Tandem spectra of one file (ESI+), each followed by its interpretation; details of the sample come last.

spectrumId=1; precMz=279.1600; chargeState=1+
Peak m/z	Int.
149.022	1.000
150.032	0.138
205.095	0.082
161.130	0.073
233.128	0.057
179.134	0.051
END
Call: C16H23O4+; most likely C16H22O4 as [M+H]+. No structure assigned. RT = 130 s.
Peak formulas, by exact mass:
- 149.022 C8H5O3+
Structure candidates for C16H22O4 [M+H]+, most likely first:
- Dibutyl phthalate, CCCCOC(=O)c1ccccc1C(=O)OCCCC 0.26
- Diisobutyl phthalate, CC(C)COC(=O)c1ccccc1C(=O)OCC(C)C 0.09
- Dibutyl terephthalate, CCCCOC(=O)c1ccc(C(=O)OCCCC)cc1 0.05
- Butyl isobutyl phthalate, CCCCOC(=O)c1ccccc1C(=O)OCC(C)C 0.03
- di-sec-butyl phthalate, CCC(C)OC(=O)c1ccccc1C(=O)OC(C)CC 0.03
- none of these 0.54

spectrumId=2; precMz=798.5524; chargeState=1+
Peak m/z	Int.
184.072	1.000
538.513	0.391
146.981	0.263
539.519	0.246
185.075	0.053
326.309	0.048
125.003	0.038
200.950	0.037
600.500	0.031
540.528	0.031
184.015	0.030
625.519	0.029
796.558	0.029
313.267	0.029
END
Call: C40H81NO12P+; most likely C40H80NO12P as [M+H]+. No structure assigned. RT = 470 s.
Peak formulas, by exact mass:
- 539.519 C38H67O+
- 184.072 C5H15NO4P+

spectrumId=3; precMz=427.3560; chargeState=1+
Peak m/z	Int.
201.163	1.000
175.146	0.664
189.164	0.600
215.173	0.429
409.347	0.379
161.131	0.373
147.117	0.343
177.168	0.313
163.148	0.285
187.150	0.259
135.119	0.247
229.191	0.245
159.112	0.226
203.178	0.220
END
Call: The ion is C29H47O2+. RT = 445 s.
Peak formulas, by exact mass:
- 409.347 C29H45O+ (loss of H2O)
- 203.178 C15H23+
- 201.163 C15H21+
- 189.164 C14H21+
- 187.150 C14H19+
- 175.146 C13H19+
- 163.148 C12H19+
- 161.131 C12H17+
- 147.117 C11H15+

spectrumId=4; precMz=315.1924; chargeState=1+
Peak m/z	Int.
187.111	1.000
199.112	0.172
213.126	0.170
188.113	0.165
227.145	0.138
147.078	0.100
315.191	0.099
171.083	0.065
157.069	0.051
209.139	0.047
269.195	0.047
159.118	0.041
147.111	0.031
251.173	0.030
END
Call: The ion is C18H28NaO3+. This ion alone may not settle the call. RT = 348 s.
Peak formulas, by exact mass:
- 315.191 precursor
- 147.078 C8H12NaO+

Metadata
Acquired on: maXis
Run type: blank
Method: positive mode LC-MS/MS, maXis
Study: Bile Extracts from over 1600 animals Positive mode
